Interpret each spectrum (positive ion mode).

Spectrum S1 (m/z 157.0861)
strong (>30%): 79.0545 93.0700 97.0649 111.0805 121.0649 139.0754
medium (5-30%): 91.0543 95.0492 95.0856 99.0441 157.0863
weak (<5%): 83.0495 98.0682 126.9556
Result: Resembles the [M+H]+ spectrum of Terrein (CC=CC1=CC(=O)C(O)C1O, m/z 155.0703); the precursor differs by +H2. Likely C8H12O3, observed as [M+H]+. The link is tentative. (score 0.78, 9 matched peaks). Observed at 2.9 min.

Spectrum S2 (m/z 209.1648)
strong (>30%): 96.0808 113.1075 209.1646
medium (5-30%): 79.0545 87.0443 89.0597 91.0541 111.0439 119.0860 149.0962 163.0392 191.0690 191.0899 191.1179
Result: Ion formula C12H21N2O+; adduct and structure open. Observed at 2.5 min.

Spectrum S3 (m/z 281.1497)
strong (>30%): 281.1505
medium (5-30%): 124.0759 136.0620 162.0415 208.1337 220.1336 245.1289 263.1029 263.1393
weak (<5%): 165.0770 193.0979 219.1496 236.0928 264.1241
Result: Ion formula C14H21N2O4+; adduct and structure open. Observed at 2.6 min.

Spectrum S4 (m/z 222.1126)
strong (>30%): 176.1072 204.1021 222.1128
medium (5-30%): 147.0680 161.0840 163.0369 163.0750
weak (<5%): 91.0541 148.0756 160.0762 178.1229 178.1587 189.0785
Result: Ion C12H16NO3+, likely [M+H]+ of C12H15NO3; structure open. Observed at 2.5 min.

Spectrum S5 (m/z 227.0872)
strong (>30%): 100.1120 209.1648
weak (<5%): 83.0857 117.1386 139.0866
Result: Unassigned. Observed at 3.0 min.

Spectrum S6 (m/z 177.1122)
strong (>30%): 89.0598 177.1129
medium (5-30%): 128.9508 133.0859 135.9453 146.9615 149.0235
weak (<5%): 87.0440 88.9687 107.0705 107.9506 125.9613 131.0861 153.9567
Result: Ion formula C8H17O4+; adduct and structure open. Observed at 2.6 min.

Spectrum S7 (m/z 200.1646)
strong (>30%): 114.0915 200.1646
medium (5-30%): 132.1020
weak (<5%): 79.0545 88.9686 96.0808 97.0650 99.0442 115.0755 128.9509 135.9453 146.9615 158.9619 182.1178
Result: Ion C11H22NO2+, likely [M+H]+ of C11H21NO2; structure open. Likely class: Fatty Acyls. Observed at 2.8 min.
Ranked candidates for C11H21NO2 [M+H]+: 6-(cyclopentylamino)hexanoic acid, O=C(O)CCCCCNC1CCCC1, p=0.14; cyclopentyl 6-aminohexanoate, NCCCCCC(=O)OC1CCCC1, p=0.03; none of these, p=0.83

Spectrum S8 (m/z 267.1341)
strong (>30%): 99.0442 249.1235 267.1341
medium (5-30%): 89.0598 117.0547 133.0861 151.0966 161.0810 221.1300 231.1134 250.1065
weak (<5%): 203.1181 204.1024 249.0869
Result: Ion C13H19N2O4+, likely [M+H]+ of C13H18N2O4; structure open. Observed at 2.9 min.

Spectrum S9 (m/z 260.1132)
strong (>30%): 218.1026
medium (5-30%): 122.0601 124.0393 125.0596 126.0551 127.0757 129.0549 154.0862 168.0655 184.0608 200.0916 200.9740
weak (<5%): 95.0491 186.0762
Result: Ion formula C11H18NO6+; adduct and structure open. Observed at 2.7 min.

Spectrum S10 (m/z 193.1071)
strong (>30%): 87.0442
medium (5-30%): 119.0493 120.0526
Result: Ion C8H17O5+, likely [M+H]+ of C8H16O5; structure open. Observed at 2.8 min.
Ranked candidates for C8H16O5 [M+H]+: 2-[2-(2-hydroxyethoxy)ethoxy]ethyl acetate, CC(=O)OCCOCCOCCO, p=0.29; none of these, p=0.71

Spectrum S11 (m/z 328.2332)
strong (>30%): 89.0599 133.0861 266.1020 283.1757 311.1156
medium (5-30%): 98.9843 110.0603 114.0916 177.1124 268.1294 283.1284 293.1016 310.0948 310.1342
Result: Ion C14H34NO7+, likely [M+NH4]+ of C14H30O7; structure open. Likely class: Organooxygen compounds. Observed at 2.7 min.

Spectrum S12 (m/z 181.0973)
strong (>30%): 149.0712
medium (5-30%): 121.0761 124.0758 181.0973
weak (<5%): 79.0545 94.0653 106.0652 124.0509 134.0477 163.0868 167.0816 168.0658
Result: Ion formula C9H13N2O2+; adduct and structure open. Observed at 2.7 min.

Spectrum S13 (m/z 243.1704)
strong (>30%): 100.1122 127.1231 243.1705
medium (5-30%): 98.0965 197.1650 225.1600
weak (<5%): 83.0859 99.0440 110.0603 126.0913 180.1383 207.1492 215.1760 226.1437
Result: Ion C12H23N2O3+, likely [M+H]+ of C12H22N2O3; structure open. Observed at 2.8 min.

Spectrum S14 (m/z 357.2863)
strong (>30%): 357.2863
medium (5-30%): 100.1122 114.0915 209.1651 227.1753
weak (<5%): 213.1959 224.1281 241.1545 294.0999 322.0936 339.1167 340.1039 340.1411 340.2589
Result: Ion C18H37N4O3+, likely [M+H]+ of C18H36N4O3; structure open. Observed at 2.6 min.

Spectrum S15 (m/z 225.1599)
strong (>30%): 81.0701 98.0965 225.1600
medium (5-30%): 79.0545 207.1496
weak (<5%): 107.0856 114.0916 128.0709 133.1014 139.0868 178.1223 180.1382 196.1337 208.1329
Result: Ion formula C12H21N2O2+; adduct and structure open. Observed at 2.8 min.

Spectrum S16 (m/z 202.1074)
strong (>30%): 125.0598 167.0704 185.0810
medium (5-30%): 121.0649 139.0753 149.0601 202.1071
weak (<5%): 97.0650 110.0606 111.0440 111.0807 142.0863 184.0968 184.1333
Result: Ion formula C9H16NO4+; adduct and structure open. Observed at 2.8 min.

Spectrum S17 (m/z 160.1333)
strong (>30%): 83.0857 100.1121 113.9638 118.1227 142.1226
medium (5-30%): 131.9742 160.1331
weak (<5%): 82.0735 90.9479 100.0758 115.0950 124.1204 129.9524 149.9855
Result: Ion formula C8H18NO2+; adduct and structure open. Observed at 2.8 min.

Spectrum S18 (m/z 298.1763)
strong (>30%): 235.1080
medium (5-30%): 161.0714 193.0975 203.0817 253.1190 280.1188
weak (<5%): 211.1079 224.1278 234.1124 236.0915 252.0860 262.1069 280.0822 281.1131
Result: Best ion formula, uncertain: C14H24N3O4+. Observed at 2.5 min.

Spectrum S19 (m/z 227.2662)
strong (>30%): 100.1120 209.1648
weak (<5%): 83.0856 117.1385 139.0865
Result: Unassigned. Observed at 3.0 min.

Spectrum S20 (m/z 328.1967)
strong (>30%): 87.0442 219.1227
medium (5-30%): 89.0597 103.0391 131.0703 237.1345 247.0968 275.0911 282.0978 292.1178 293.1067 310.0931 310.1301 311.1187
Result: Ion C13H30NO8+, likely [M+NH4]+ of C13H26O8; structure open. Observed at 2.9 min.

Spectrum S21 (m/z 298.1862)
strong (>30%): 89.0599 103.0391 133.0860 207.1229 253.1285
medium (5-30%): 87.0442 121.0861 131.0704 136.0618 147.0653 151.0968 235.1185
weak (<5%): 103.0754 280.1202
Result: Ion C12H28NO7+, likely [M+NH4]+ of C12H24O7; structure open. Likely class: Carboxylic acids and derivatives. Observed at 2.6 min.
Ranked candidates for C12H24O7 [M+NH4]+: CCOC(=O)COCCOCCOCCOCCO, p=0.48; none of these, p=0.52

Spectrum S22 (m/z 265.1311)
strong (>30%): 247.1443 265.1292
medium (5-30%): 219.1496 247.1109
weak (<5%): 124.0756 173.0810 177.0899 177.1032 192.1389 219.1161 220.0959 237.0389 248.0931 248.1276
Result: Not annotated. Observed at 3.1 min.

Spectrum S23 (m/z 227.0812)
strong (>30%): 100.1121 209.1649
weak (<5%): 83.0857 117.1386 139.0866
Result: Unknown. Observed at 3.1 min.

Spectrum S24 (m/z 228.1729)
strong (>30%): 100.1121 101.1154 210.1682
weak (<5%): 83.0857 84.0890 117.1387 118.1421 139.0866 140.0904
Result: Unknown. Observed at 3.0 min.

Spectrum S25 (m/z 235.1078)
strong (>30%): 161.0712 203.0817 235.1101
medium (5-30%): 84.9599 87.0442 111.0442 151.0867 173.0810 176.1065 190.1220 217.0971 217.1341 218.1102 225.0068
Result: Ion formula C12H15N2O3+; adduct and structure open. Observed at 2.5 min.

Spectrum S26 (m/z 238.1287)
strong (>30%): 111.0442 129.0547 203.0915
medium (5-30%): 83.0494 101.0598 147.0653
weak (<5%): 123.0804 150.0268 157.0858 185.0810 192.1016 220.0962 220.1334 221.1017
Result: Ion formula C9H20NO6+; adduct and structure open. Likely class: Hydroxy acids and derivatives. Observed at 2.6 min.

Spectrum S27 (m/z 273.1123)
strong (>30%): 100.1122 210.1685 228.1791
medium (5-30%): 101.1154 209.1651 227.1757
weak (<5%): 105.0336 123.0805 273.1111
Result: No confident match or formula. Observed at 2.9 min.

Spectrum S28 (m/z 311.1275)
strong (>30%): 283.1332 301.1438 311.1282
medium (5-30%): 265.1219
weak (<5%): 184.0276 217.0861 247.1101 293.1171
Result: Ion formula C19H19O4+; adduct and structure open. Observed at 3.0 min.

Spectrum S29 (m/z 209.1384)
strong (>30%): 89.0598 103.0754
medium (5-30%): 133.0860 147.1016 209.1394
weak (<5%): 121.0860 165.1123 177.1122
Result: Ion formula C9H21O5+; adduct and structure open. Likely class: Organooxygen compounds. Observed at 2.9 min.

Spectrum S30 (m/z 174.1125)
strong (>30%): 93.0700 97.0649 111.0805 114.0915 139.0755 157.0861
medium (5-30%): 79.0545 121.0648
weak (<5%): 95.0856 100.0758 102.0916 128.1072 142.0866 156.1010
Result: Ion formula C8H16NO3+; adduct and structure open. Observed at 2.9 min.

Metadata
Source given for the study: environmental samples
MS platform: Q Exactive
Material: reef water dissolved organic matter
Setting: coral reef
Dataset: Moorea2021 Diel PearlJam Recharge
